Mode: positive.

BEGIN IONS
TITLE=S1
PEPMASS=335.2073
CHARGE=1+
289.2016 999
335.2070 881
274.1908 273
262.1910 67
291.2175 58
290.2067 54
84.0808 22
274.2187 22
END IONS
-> Formula C17H26N4O3 ([M+H]+), rings plus double bonds: 7. No structure assigned. RT = 140 s.
Assigned peaks: 335.2070 C17H27N4O3+ (precursor); 291.2175 C16H27N4O+ (CO2 lost); 289.2016 C16H25N4O+ (CH2O2 lost); 274.1908 C16H24N3O+ (CH3NO2 lost); 262.1910 C15H24N3O+ (C2H3NO2 lost)

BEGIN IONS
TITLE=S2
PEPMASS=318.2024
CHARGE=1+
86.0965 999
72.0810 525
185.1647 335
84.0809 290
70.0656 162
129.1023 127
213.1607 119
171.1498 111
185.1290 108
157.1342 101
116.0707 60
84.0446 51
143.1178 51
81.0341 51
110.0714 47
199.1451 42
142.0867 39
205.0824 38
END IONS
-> Likely formula C14H27N3O5 ([M+H]+, ion C14H28N3O5+). RT = 28 s.
Assigned peaks: 185.1647 C10H21N2O+; 185.1290 C9H17N2O2+; 171.1498 C9H19N2O+; 157.1342 C8H17N2O+; 143.1178 C7H15N2O+; 129.1023 C6H13N2O+; 116.0707 C5H10NO2+; 110.0714 C5H8N3+; 86.0965 C5H12N+; 84.0809 C5H10N+; 84.0446 C4H6NO+; 81.0341 C5H5O+; 72.0810 C4H10N+; 70.0656 C4H8N+

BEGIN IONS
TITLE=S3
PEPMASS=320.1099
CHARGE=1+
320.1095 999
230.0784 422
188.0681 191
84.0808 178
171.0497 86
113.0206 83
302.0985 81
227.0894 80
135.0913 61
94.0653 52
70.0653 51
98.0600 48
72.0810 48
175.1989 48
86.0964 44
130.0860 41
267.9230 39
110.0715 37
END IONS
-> Likely formula C14H19NO6 ([M+Na]+, ion C14H19NNaO6+). Likely class: Carboxylic acids and derivatives. RT = 33 s.
Structure candidates for C14H19NO6 [M+Na]+, most likely first: O=C(O)C(Cc1ccccc1)NC1OC(CO)C(O)C1O (7%); O=C(O)C(Cc1ccccc1)NCC(=O)C(O)C(O)CO (6%); O=CC(NC(Cc1ccccc1)C(=O)O)C(O)C(O)CO (in silico) (5%); something else (82%)
Assigned peaks: 320.1095 C14H19NNaO6+ (precursor); 302.0985 C14H17NNaO5+ (H2O lost); 230.0784 C11H13NNaO3+ (C3H6O3 lost); 227.0894 C9H16NaO5+ (C5H3NO lost); 188.0681 C9H11NNaO2+; 130.0860 C6H12NO2+; 113.0206 C3H6NaO3+; 98.0600 C5H8NO+; 94.0653 C6H8N+; 86.0964 C5H12N+; 84.0808 C5H10N+; 72.0810 C4H10N+; 70.0653 C4H8N+

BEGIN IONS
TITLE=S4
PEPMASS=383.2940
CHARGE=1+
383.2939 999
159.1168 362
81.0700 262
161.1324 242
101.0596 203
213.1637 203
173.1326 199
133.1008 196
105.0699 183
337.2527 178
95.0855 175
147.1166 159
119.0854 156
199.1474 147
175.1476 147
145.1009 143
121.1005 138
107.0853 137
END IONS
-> The ion is C26H39O2+. Likely class: Steroids and steroid derivatives. RT = 335 s.
Assigned peaks: 383.2939 C26H39O2+ (precursor); 337.2527 C24H33O+ (C2H6O lost); 213.1637 C16H21+; 199.1474 C15H19+; 175.1476 C13H19+; 173.1326 C13H17+; 161.1324 C12H17+; 159.1168 C12H15+; 147.1166 C11H15+; 145.1009 C11H13+; 133.1008 C10H13+; 121.1005 C9H13+; 119.0854 C9H11+; 107.0853 C8H11+; 105.0699 C8H9+; 101.0596 C5H9O2+; 95.0855 C7H11+; 81.0700 C6H9+

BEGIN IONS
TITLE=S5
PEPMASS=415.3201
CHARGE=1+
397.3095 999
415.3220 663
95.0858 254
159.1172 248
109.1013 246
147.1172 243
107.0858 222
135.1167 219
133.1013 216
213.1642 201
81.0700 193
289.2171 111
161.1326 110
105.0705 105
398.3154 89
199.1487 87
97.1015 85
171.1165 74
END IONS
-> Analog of 3-hydroxy-5-cholestenoic acid (CC(CCCC(C)C1CCC2C3CC=C4CC(O)CCC4(C)C3CCC12C)C(=O)O); mass difference -2.0157, -H2. Formula C27H42O3, [M+H]+. Treat the relationship as a lead only. RT = 305 s.
Assigned peaks: 415.3220 C27H43O3+ (precursor); 397.3095 C27H41O2+ (H2O lost); 289.2171 C19H29O2+; 213.1642 C16H21+; 199.1487 C15H19+; 161.1326 C12H17+; 159.1172 C12H15+; 147.1172 C11H15+; 135.1167 C10H15+; 133.1013 C10H13+; 109.1013 C8H13+; 107.0858 C8H11+; 105.0705 C8H9+; 97.1015 C7H13+; 95.0858 C7H11+; 81.0700 C6H9+

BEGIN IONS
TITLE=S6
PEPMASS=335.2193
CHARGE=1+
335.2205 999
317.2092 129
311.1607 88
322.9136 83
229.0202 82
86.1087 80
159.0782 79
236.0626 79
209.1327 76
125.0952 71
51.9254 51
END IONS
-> No annotation. RT = 242 s

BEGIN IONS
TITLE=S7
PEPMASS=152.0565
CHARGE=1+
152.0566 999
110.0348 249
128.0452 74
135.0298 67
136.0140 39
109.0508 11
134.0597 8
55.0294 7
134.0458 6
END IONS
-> Level 2: guanine | C5H5N5O | [M+H]+ | Nc1nc(=O)c2[nH]cnc2[nH]1 Stereochemistry is not determined. (Organoheterocyclic compounds > Imidazopyrimidines). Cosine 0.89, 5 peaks. RT = 23 s.
Assigned peaks: 152.0566 C5H6N5O+ (precursor); 135.0298 C5H3N4O+ (NH3 lost); 134.0458 C5H4N5+ (H2O lost); 110.0348 C4H4N3O+ (CH2N2 lost); 109.0508 C4H5N4+ (HNCO lost)

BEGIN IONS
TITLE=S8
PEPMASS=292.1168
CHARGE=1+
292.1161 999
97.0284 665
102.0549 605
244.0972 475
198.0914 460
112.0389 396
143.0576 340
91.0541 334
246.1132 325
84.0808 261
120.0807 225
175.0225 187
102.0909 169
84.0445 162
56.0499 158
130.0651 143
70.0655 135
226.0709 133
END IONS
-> Best ion formula, uncertain: C15H18NO5+. RT = 30 s.
Assigned peaks: 292.1161 C15H18NO5+ (precursor); 246.1132 C14H16NO3+ (CH2O2 lost); 244.0972 C14H14NO3+ (CH4O2 lost); 226.0709 C10H12NO5+ (C5H6 lost); 198.0914 C13H12NO+ (C2H6O4 lost); 130.0651 C9H8N+; 120.0807 C8H10N+; 112.0389 C5H6NO2+; 102.0909 C5H12NO+; 102.0549 C4H8NO2+; 97.0284 C5H5O2+; 91.0541 C7H7+; 84.0808 C5H10N+; 84.0445 C4H6NO+; 70.0655 C4H8N+; 56.0499 C3H6N+

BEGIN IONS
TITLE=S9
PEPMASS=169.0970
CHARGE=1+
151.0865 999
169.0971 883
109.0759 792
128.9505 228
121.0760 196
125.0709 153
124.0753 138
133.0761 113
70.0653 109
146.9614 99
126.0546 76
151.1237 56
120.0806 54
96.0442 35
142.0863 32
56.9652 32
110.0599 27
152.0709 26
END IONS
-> Likely formula C8H12N2O2 ([M+H]+, ion C8H13N2O2+). RT = 33 s.
Assigned peaks: 169.0971 C8H13N2O2+ (precursor); 151.0865 C8H11N2O+ (H2O lost); 133.0761 C8H9N2+ (2 H2O lost); 126.0546 C6H8NO2+ (C2H5N lost); 125.0709 C6H9N2O+ (C2H4O lost); 124.0753 C7H10NO+ (CH3NO lost); 121.0760 C7H9N2+ (CH4O2 lost); 109.0759 C6H9N2+ (C2H4O2 lost); 70.0653 C4H8N+ (C4H5NO2 lost)

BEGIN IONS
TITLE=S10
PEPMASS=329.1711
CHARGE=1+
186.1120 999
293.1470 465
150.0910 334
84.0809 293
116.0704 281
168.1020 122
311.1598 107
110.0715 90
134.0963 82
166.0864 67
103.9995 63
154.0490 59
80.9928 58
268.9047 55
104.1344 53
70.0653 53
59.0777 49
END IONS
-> Likely formula C15H24N2O6 ([M+H]+, ion C15H25N2O6+). Likely class: Carboxylic acids and derivatives. RT = 38 s.
Assigned peaks: 311.1598 C15H23N2O5+ (H2O lost); 186.1120 C9H16NO3+; 168.1020 C9H14NO2+; 166.0864 C9H12NO2+; 154.0490 C7H8NO3+; 150.0910 C9H12NO+; 134.0963 C9H12N+; 116.0704 C5H10NO2+; 84.0809 C5H10N+; 70.0653 C4H8N+

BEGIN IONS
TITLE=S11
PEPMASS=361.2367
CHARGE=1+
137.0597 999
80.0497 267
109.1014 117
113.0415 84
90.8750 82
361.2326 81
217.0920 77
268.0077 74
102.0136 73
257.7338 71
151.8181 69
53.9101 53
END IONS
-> The ion is C22H33O4+. RT = 356 s.
Assigned peaks: 137.0597 C8H9O2+; 109.1014 C8H13+

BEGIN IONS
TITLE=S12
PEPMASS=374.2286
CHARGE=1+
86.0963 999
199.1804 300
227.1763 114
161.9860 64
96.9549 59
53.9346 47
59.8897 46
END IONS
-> Likely formula C17H31N3O6 ([M+H]+, ion C17H32N3O6+). RT = 85 s.
Structure candidates for C17H31N3O6 [M+H]+, most likely first: Ile-Ile-Glu, CCC(C)C(N)C(=O)NC(C(=O)NC(CCC(=O)O)C(=O)O)C(C)CC (6%); Leu-Leu-Glu, CC(C)CC(N)C(=O)NC(CC(C)C)C(=O)NC(CCC(=O)O)C(=O)O (6%); Ile-Leu-Glu, CCC(C)C(N)C(=O)NC(CC(C)C)C(=O)NC(CCC(=O)O)C(=O)O (5%); something else (83%)
Assigned peaks: 199.1804 C11H23N2O+; 86.0963 C5H12N+

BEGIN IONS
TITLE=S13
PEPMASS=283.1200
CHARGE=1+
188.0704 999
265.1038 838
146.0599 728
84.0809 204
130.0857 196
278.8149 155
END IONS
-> No confident match or formula. RT = 139 s

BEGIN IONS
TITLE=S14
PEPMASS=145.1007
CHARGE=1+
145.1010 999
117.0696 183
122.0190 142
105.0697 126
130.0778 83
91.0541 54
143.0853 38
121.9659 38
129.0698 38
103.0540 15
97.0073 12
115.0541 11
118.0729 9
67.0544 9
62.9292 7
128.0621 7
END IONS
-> The ion is C11H13+. RT = 271 s.
Assigned peaks: 145.1010 C11H13+ (precursor); 130.0778 C10H10+•; 129.0698 C10H9+ (CH4 lost); 117.0696 C9H9+ (C2H4 lost); 115.0541 C9H7+ (C2H6 lost); 105.0697 C8H9+ (C3H4 lost); 103.0540 C8H7+ (C3H6 lost); 91.0541 C7H7+ (C4H6 lost); 67.0544 C5H7+ (C6H6 lost)

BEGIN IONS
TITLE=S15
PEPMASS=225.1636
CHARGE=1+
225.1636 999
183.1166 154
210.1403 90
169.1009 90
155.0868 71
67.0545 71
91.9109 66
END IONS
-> The ion is C17H21+. RT = 324 s.
Assigned peaks: 225.1636 C17H21+ (precursor); 210.1403 C16H18+•; 183.1166 C14H15+ (C3H6 lost); 169.1009 C13H13+ (C4H8 lost); 67.0545 C5H7+

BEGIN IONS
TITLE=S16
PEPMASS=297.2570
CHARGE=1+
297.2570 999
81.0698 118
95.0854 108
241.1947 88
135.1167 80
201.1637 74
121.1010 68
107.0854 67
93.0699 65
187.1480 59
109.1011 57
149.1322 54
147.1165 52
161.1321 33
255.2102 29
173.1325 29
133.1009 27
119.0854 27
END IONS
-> The ion is C22H33+. RT = 347 s.
Assigned peaks: 297.2570 C22H33+ (precursor); 255.2102 C19H27+ (C3H6 lost); 241.1947 C18H25+ (C4H8 lost); 201.1637 C15H21+ (C7H12 lost); 187.1480 C14H19+; 173.1325 C13H17+; 161.1321 C12H17+; 149.1322 C11H17+; 147.1165 C11H15+; 135.1167 C10H15+; 133.1009 C10H13+; 121.1010 C9H13+; 119.0854 C9H11+; 109.1011 C8H13+; 107.0854 C8H11+; 95.0854 C7H11+; 93.0699 C7H9+; 81.0698 C6H9+

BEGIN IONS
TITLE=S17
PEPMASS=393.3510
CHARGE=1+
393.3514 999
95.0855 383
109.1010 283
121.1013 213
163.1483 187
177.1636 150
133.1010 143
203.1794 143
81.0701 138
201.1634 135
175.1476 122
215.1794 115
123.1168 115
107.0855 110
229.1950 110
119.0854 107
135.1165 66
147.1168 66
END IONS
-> The ion is C29H45+. RT = 478 s.
Assigned peaks: 393.3514 C29H45+ (precursor); 229.1950 C17H25+; 215.1794 C16H23+; 203.1794 C15H23+; 201.1634 C15H21+; 177.1636 C13H21+; 175.1476 C13H19+; 163.1483 C12H19+; 147.1168 C11H15+; 135.1165 C10H15+; 133.1010 C10H13+; 123.1168 C9H15+; 121.1013 C9H13+; 119.0854 C9H11+; 109.1010 C8H13+; 107.0855 C8H11+; 95.0855 C7H11+; 81.0701 C6H9+

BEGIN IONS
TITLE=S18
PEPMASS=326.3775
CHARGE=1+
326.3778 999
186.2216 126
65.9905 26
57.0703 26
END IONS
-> [M]+ of C22H48N: Didecyl-dimethylammonium, CCCCCCCCCC[N+](C)(C)CCCCCCCCCC, or an isomer much like it. Likely class: Organonitrogen compounds. RT = 443 s.
Structure candidates for C22H48N [M]+, most likely first: Didecyl-dimethylammonium, CCCCCCCCCC[N+](C)(C)CCCCCCCCCC (90%); something else (10%)
Assigned peaks: 326.3778 C22H48N+ (precursor); 186.2216 C12H28N+; 57.0703 C4H9+

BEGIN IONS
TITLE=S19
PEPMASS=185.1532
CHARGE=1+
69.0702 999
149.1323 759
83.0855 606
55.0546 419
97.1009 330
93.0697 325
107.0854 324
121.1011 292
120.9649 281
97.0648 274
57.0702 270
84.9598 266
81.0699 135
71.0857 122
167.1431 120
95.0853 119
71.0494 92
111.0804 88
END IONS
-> The ion is C11H21O2+. RT = 419 s.
Assigned peaks: 167.1431 C11H19O+ (H2O lost); 149.1323 C11H17+ (2 H2O lost); 121.1011 C9H13+ (C2H8O2 lost); 111.0804 C7H11O+ (C4H10O lost); 107.0854 C8H11+ (C3H10O2 lost); 97.1009 C7H13+ (C4H8O2 lost); 97.0648 C6H9O+ (C5H12O lost); 95.0853 C7H11+ (C4H10O2 lost); 93.0697 C7H9+ (C4H12O2 lost); 83.0855 C6H11+; 81.0699 C6H9+; 71.0857 C5H11+; 71.0494 C4H7O+; 69.0702 C5H9+; 57.0702 C4H9+; 55.0546 C4H7+

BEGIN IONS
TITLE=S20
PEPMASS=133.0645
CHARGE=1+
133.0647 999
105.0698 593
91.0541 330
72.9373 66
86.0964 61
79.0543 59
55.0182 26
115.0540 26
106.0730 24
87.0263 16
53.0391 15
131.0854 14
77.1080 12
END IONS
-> C9H8O, seen as [M+H]+. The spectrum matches cinnamaldehyde, c1ccccc1C=CC=O (MSI level 2). A positional isomer or stereoisomer could give the same spectrum. Class: Phenylpropanoids and polyketides > Cinnamaldehydes. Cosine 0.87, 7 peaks. RT = 222 s.
Assigned peaks: 133.0647 C9H9O+ (precursor); 115.0540 C9H7+ (H2O lost); 105.0698 C8H9+ (CO lost); 91.0541 C7H7+ benzyl/tropylium; 79.0543 C6H7+ (*c1ccccc1); 55.0182 C3H3O+ (C6H6 lost)

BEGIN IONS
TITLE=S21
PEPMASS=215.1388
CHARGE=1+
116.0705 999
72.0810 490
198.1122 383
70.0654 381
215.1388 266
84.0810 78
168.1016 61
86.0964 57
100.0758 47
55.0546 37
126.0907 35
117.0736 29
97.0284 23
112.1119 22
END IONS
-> Formula C10H18N2O3, ion [M+H]+. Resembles Valylproline (CC(C)C(N)C(=O)N1CCCC1C(=O)O) but not peak for peak; possibly an isomer. Belongs to Organic acids and derivatives / Carboxylic acids and derivatives. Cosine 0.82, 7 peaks. RT = 24 s.
Assigned peaks: 215.1388 C10H19N2O3+ (precursor); 116.0705 C5H10NO2+ (C5H9NO lost); 86.0964 C5H12N+; 84.0810 C5H10N+; 72.0810 C4H10N+; 70.0654 C4H8N+; 55.0546 C4H7+

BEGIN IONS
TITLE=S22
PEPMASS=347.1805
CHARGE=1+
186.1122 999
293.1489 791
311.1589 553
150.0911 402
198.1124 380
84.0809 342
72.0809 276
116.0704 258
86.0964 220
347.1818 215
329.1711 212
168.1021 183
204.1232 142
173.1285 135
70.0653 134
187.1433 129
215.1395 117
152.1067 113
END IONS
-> Likely formula C15H26N2O7 ([M+H]+, ion C15H27N2O7+). Likely class: Carboxylic acids and derivatives. RT = 29 s.
Assigned peaks: 347.1818 C15H27N2O7+ (precursor); 329.1711 C15H25N2O6+ (H2O lost); 311.1589 C15H23N2O5+ (2 H2O lost); 293.1489 C15H21N2O4+ (3 H2O lost); 215.1395 C10H19N2O3+; 204.1232 C9H18NO4+; 198.1124 C10H16NO3+; 187.1433 C9H19N2O2+; 186.1122 C9H16NO3+; 173.1285 C8H17N2O2+; 168.1021 C9H14NO2+; 152.1067 C9H14NO+; 150.0911 C9H12NO+; 116.0704 C5H10NO2+; 86.0964 C5H12N+; 84.0809 C5H10N+; 72.0809 C4H10N+; 70.0653 C4H8N+

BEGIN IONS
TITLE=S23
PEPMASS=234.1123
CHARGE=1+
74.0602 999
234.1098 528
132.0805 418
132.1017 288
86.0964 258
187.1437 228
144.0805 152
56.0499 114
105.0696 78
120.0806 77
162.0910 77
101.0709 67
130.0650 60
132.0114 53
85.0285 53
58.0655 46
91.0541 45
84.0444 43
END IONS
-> No annotation. RT = 32 s

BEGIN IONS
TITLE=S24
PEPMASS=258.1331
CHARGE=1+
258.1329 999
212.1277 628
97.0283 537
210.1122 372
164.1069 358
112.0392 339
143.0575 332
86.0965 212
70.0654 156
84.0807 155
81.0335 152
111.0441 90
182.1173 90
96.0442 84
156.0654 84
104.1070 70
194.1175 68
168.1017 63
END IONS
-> The ion is C12H20NO5+. Likely class: Carboxylic acids and derivatives. RT = 24 s.
Assigned peaks: 258.1329 C12H20NO5+ (precursor); 212.1277 C11H18NO3+ (CH2O2 lost); 210.1122 C11H16NO3+ (CH4O2 lost); 194.1175 C11H16NO2+ (CH2O2 + H2O lost); 182.1173 C10H16NO2+ (C2H4O3 lost); 168.1017 C9H14NO2+ (C3H6O3 lost); 164.1069 C10H14NO+ (C2H6O4 lost); 156.0654 C7H10NO3+; 112.0392 C5H6NO2+; 111.0441 C6H7O2+; 104.1070 C5H14NO+; 97.0283 C5H5O2+; 96.0442 C5H6NO+; 86.0965 C5H12N+; 84.0807 C5H10N+; 81.0335 C5H5O+; 70.0654 C4H8N+

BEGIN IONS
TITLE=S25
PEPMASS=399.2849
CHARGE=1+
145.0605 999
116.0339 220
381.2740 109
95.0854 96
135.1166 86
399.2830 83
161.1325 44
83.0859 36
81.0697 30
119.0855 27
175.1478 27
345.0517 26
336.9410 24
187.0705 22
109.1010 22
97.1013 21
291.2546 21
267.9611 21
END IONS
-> The ion is C21H39N2O5+. Likely class: Carboxylic acids and derivatives. RT = 364 s.
Assigned peaks: 399.2830 C21H39N2O5+ (precursor); 381.2740 C21H37N2O4+ (H2O lost); 161.1325 C12H17+; 145.0605 C5H9N2O3+; 135.1166 C10H15+; 116.0339 C4H6NO3+; 95.0854 C7H11+

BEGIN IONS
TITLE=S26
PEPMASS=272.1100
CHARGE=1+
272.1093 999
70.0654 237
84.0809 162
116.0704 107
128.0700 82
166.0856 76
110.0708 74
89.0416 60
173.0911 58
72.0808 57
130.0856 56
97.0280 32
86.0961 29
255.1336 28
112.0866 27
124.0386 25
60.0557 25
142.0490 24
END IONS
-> The ion is C10H19NNaO6+. Another ion of the same compound would help confirm this. RT = 25 s.
Assigned peaks: 272.1093 C10H19NNaO6+ (precursor); 166.0856 C9H12NO2+; 142.0490 C6H8NO3+; 130.0856 C6H12NO2+; 128.0700 C6H10NO2+; 124.0386 C6H6NO2+; 116.0704 C5H10NO2+; 97.0280 C5H5O2+; 86.0961 C5H12N+; 84.0809 C5H10N+; 72.0808 C4H10N+; 70.0654 C4H8N+

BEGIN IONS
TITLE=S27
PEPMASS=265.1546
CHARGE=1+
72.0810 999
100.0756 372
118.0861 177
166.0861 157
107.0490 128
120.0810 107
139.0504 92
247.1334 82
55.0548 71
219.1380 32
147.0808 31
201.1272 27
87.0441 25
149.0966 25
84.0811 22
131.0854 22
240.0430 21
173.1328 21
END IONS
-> Likely formula C14H20N2O3 ([M+H]+, ion C14H21N2O3+). Likely class: Carboxylic acids and derivatives. RT = 170 s.
Structure candidates for C14H20N2O3 [M+H]+, most likely first: Valylphenylalanine, CC(C)C(N)C(=O)NC(Cc1ccccc1)C(=O)O (38%); something else (62%)
Assigned peaks: 166.0861 C9H12NO2+ (C5H9NO lost); 139.0504 C6H7N2O2+; 120.0810 C8H10N+; 118.0861 C5H12NO2+; 107.0490 C7H7O+; 100.0756 C5H10NO+; 72.0810 C4H10N+; 55.0548 C4H7+

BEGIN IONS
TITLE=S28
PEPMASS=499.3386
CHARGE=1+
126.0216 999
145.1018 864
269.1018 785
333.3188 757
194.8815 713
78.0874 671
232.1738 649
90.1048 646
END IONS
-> Unknown. RT = 265 s

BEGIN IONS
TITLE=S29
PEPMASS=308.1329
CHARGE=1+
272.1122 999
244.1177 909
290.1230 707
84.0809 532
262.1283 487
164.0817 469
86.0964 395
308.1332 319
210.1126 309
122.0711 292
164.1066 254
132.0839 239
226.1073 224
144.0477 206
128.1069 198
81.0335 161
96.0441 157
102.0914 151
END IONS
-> Likely formula C12H21NO8 ([M+H]+, ion C12H22NO8+). Likely class: Carboxylic acids and derivatives. RT = 24 s.
Structure candidates for C12H21NO8 [M+H]+, most likely first: CC(C)CC(NC(=O)C1OC(O)C(O)C(O)C1O)C(=O)O (in silico) (14%); CCC(C)C(NC(=O)C1OC(O)C(O)C(O)C1O)C(=O)O (in silico) (3%); something else (83%)
Assigned peaks: 308.1332 C12H22NO8+ (precursor); 290.1230 C12H20NO7+ (H2O lost); 272.1122 C12H18NO6+ (2 H2O lost); 262.1283 C11H20NO6+ (CH2O2 lost); 244.1177 C11H18NO5+ (CH2O2 + H2O lost); 226.1073 C11H16NO4+ (CH6O4 lost); 210.1126 C11H16NO3+ (CH6O5 lost); 164.1066 C10H14NO+; 128.1069 C7H14NO+; 102.0914 C5H12NO+; 96.0441 C5H6NO+; 86.0964 C5H12N+; 84.0809 C5H10N+; 81.0335 C5H5O+

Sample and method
Species: Mus musculus
Acquired on: Q Exactive
Study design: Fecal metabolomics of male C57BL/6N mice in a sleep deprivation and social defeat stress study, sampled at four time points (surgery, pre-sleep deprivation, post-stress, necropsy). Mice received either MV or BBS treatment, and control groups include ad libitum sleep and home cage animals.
Treatment: BBS (control)
Extract: methanol-water (1:1)
Method: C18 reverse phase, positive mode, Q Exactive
Latitude and longitude as deposited: 42.06 N, 87.67 W
Material: stool
Time: necropsy
Sleep: sleep deprivation
Strain: C57BL/6N
Title: ONR Primary - Stool
